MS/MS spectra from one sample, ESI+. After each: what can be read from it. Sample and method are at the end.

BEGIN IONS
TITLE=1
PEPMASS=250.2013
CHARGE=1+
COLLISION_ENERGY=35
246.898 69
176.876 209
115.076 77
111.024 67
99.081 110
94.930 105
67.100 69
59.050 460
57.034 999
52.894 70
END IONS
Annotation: Composition C12H28NO4+; not identified further. This ion alone may not settle the call. Confidence 0.97. Observed at 895 s.
Assigned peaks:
- 115.076 C6H11O2+
- 99.081 C6H11O+
- 59.050 C3H7O+
- 57.034 C3H5O+

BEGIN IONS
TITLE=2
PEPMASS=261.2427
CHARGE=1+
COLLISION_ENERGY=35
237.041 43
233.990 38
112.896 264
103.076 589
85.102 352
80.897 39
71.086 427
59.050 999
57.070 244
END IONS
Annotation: C15H33O3+; most likely C15H32O3 as [M+H]+. No structure assigned. Confidence 0.97. Observed at 895 s.
Assigned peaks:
- 103.076 C5H11O2+
- 85.102 C6H13+
- 71.086 C5H11+
- 59.050 C3H7O+
- 57.070 C4H9+
Chance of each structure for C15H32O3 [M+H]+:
- 45% 1-[2-(2-methoxyethoxy)ethoxy]decane, CCCCCCCCCCOCCOCCOC
- 55% not listed

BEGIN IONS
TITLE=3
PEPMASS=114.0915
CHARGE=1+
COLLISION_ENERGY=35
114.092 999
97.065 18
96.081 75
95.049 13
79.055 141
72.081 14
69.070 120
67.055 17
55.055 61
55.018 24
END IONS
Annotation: Composition C6H12NO+; not identified further. Confidence 1.00. Observed at 897 s.
Assigned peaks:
- 114.092 C6H12NO+ precursor
- 97.065 C6H9O+ loss of NH3
- 96.081 C6H10N+ loss of H2O
- 79.055 C6H7+ loss of H2O + NH3
- 72.081 C4H10N+ loss of C2H2O
- 69.070 C5H9+ loss of CH3NO
- 67.055 C5H7+ loss of CH5NO
- 55.055 C4H7+ loss of C2H5NO
- 55.018 C3H3O+ loss of C3H9N

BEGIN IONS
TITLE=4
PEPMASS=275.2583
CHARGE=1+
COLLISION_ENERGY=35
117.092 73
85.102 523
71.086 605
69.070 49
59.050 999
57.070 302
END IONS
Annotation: C16H35O3+; most likely C16H34O3 as [M+H]+. No structure assigned. Confidence 0.99. Observed at 899 s.
Assigned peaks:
- 117.092 C6H13O2+
- 85.102 C6H13+
- 71.086 C5H11+
- 69.070 C5H9+
- 59.050 C3H7O+
- 57.070 C4H9+
Chance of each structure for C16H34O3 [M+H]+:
- 11% 1-(1-decoxypropan-2-yloxy)propan-2-ol, CCCCCCCCCCOCC(C)OCC(C)O
- 8% CC(C)CCCC(C)CCOCC(C)OCC(C)O (in silico)
- 81% not listed

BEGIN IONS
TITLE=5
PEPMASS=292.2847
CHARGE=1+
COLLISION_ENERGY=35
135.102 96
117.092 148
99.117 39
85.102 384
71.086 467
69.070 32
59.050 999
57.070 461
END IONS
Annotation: C16H38NO3+; most likely C16H34O3 as [M+NH4]+. No structure assigned. Confidence 0.95. Observed at 899 s.
Assigned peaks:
- 135.102 C6H15O3+
- 117.092 C6H13O2+
- 85.102 C6H13+
- 71.086 C5H11+
- 59.050 C3H7O+
- 57.070 C4H9+

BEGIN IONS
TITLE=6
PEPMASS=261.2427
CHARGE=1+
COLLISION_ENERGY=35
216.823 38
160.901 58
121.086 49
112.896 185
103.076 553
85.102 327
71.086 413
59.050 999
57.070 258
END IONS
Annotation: C15H33O3+; most likely C15H32O3 as [M+H]+. No structure assigned. Confidence 0.97. Observed at 901 s.
Assigned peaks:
- 121.086 C5H13O3+
- 103.076 C5H11O2+
- 85.102 C6H13+
- 71.086 C5H11+
- 59.050 C3H7O+
- 57.070 C4H9+
Chance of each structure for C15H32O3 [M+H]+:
- 45% 1-[2-(2-methoxyethoxy)ethoxy]decane, CCCCCCCCCCOCCOCCOC
- 55% not listed

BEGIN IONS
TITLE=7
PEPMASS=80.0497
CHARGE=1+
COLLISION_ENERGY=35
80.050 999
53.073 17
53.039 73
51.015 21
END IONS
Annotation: Composition C5H6N+; not identified further. Possibly formed in the source. Confidence 0.95. Observed at 901 s.
Assigned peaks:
- 80.050 C5H6N+ precursor
- 53.039 C4H5+ loss of HCN

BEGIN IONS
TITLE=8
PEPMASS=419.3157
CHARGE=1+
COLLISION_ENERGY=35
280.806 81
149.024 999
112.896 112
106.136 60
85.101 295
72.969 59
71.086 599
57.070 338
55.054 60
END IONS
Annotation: Level 4: C26H43O4+. Observed at 902 s.
Assigned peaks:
- 149.024 C8H5O3+
- 85.101 C6H13+
- 71.086 C5H11+
- 57.070 C4H9+
- 55.054 C4H7+

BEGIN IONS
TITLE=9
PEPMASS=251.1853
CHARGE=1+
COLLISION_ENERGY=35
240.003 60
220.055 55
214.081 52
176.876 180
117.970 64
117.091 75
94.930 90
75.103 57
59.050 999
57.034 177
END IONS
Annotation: Composition C12H27O5+; not identified further. This ion alone may not settle the call. Confidence 0.96. Observed at 902 s.
Assigned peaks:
- 117.091 C6H13O2+
- 59.050 C3H7O+
- 57.034 C3H5O+

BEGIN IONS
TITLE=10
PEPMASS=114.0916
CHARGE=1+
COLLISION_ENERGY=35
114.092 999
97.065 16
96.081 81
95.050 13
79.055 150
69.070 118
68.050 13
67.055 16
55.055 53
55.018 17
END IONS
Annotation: Composition C6H12NO+; not identified further. Confidence 1.00. Observed at 903 s.
Assigned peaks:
- 114.092 C6H12NO+ precursor
- 97.065 C6H9O+ loss of NH3
- 96.081 C6H10N+ loss of H2O
- 79.055 C6H7+ loss of H2O + NH3
- 69.070 C5H9+ loss of CH3NO
- 68.050 C4H6N+ loss of C2H6O
- 67.055 C5H7+ loss of CH5NO
- 55.055 C4H7+ loss of C2H5NO
- 55.018 C3H3O+ loss of C3H9N

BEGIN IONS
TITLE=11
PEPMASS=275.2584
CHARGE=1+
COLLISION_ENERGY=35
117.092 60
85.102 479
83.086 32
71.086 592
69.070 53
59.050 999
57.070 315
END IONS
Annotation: C16H35O3+; most likely C16H34O3 as [M+H]+. No structure assigned. Confidence 0.99. Observed at 904 s.
Assigned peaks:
- 117.092 C6H13O2+
- 85.102 C6H13+
- 71.086 C5H11+
- 69.070 C5H9+
- 59.050 C3H7O+
- 57.070 C4H9+
Chance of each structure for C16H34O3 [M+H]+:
- 11% 1-(1-decoxypropan-2-yloxy)propan-2-ol, CCCCCCCCCCOCC(C)OCC(C)O
- 8% CC(C)CCCC(C)CCOCC(C)OCC(C)O (in silico)
- 81% not listed

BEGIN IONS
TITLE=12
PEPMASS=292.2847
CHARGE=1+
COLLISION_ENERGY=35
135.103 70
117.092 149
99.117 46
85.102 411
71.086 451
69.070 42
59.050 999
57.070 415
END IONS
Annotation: C16H38NO3+; most likely C16H34O3 as [M+NH4]+. No structure assigned. Confidence 0.95. Observed at 905 s.
Assigned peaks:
- 135.103 C6H15O3+
- 117.092 C6H13O2+
- 99.117 C7H15+
- 85.102 C6H13+
- 71.086 C5H11+
- 69.070 C5H9+
- 59.050 C3H7O+
- 57.070 C4H9+

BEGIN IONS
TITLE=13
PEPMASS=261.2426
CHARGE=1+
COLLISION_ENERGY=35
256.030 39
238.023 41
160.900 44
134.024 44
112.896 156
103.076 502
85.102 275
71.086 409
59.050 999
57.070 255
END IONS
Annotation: C15H33O3+; most likely C15H32O3 as [M+H]+. No structure assigned. Likely class: Organooxygen compounds. Confidence 0.97. Observed at 906 s.
Assigned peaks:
- 103.076 C5H11O2+
- 85.102 C6H13+
- 71.086 C5H11+
- 59.050 C3H7O+
- 57.070 C4H9+
Chance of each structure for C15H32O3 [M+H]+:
- 45% 1-[2-(2-methoxyethoxy)ethoxy]decane, CCCCCCCCCCOCCOCCOC
- 55% not listed

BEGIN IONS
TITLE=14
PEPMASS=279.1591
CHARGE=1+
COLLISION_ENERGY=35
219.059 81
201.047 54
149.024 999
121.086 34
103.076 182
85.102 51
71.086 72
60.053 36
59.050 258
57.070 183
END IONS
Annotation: C16H23O4+; most likely C16H22O4 as [M+H]+. No structure assigned. Confidence 1.00. Observed at 907 s.
Assigned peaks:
- 149.024 C8H5O3+
- 103.076 C5H11O2+
- 85.102 C6H13+
- 71.086 C5H11+
- 59.050 C3H7O+
- 57.070 C4H9+
Chance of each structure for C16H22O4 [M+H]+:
- 30% Dibutyl phthalate, CCCCOC(=O)c1ccccc1C(=O)OCCCC
- 8% MEHP, CCCCC(CC)COC(=O)c1ccccc1C(=O)O
- 7% Diisobutyl phthalate, CC(C)COC(=O)c1ccccc1C(=O)OCC(C)C
- 5% Octyl hydrogen phthalate, CCCCCCCCOC(=O)c1ccccc1C(=O)O
- 50% not listed

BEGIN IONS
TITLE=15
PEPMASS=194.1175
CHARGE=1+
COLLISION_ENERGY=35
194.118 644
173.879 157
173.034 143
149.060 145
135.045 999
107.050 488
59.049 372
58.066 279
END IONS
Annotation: Composition C11H16NO2+; not identified further. Confidence 1.00. Observed at 907 s.
Assigned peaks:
- 194.118 C11H16NO2+ precursor
- 149.060 C9H9O2+ loss of C2H7N
- 135.045 C8H7O2+ loss of C3H9N
- 107.050 C7H7O+ loss of C4H9NO
- 59.049 C3H7O+
- 58.066 C3H8N+
Chance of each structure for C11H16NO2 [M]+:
- 33% (4-carboxyphenyl)methyl-trimethylazanium, C[N+](C)(C)Cc1ccc(C(=O)O)cc1
- 67% not listed

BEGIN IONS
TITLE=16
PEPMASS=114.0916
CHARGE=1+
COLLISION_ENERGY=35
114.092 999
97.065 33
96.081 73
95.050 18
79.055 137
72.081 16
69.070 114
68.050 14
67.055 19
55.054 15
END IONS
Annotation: Composition C6H12NO+; not identified further. Confidence 1.00. Observed at 908 s.
Assigned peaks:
- 114.092 C6H12NO+ precursor
- 97.065 C6H9O+ loss of NH3
- 96.081 C6H10N+ loss of H2O
- 79.055 C6H7+ loss of H2O + NH3
- 72.081 C4H10N+ loss of C2H2O
- 69.070 C5H9+ loss of CH3NO
- 68.050 C4H6N+ loss of C2H6O
- 67.055 C5H7+ loss of CH5NO
- 55.054 C4H7+ loss of C2H5NO

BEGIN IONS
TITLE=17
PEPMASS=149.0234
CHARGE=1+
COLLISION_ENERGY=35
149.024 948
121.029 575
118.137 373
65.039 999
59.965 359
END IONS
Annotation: Composition C8H5O3+; not identified further. Possibly formed in the source. Confidence 1.00. Observed at 909 s.
Assigned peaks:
- 149.024 C8H5O3+ precursor
- 121.029 C7H5O2+ loss of CO
- 65.039 C5H5+ loss of C3O3

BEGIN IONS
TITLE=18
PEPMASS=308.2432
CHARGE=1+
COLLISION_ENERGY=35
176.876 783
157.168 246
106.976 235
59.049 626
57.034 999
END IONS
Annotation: Composition C15H34NO5+; not identified further. This ion alone may not settle the call. Confidence 0.94. Observed at 909 s.
Assigned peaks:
- 59.049 C3H7O+
- 57.034 C3H5O+

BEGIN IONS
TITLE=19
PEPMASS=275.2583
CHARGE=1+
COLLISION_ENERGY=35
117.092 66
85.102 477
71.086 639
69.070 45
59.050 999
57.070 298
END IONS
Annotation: C16H35O3+; most likely C16H34O3 as [M+H]+. No structure assigned. Confidence 0.99. Observed at 910 s.
Assigned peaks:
- 117.092 C6H13O2+
- 85.102 C6H13+
- 71.086 C5H11+
- 69.070 C5H9+
- 59.050 C3H7O+
- 57.070 C4H9+
Chance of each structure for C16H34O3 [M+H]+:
- 11% 1-(1-decoxypropan-2-yloxy)propan-2-ol, CCCCCCCCCCOCC(C)OCC(C)O
- 8% CC(C)CCCC(C)CCOCC(C)OCC(C)O (in silico)
- 81% not listed

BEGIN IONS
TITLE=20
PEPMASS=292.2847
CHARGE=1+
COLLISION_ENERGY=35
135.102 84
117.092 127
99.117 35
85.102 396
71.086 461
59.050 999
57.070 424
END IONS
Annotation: C16H38NO3+; most likely C16H34O3 as [M+NH4]+. No structure assigned. Confidence 0.95. Observed at 910 s.
Assigned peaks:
- 135.102 C6H15O3+
- 117.092 C6H13O2+
- 85.102 C6H13+
- 71.086 C5H11+
- 59.050 C3H7O+
- 57.070 C4H9+

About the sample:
Organism or sample type: Vibrio cholerae
Instrument: Thermo Fusion Orbitrap
Study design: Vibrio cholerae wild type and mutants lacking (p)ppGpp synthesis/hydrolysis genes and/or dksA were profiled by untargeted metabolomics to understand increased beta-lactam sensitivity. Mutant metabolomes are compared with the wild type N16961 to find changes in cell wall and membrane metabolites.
Strain: N16961 background
Material: bacterial cells
Method: hilic pos
Sample: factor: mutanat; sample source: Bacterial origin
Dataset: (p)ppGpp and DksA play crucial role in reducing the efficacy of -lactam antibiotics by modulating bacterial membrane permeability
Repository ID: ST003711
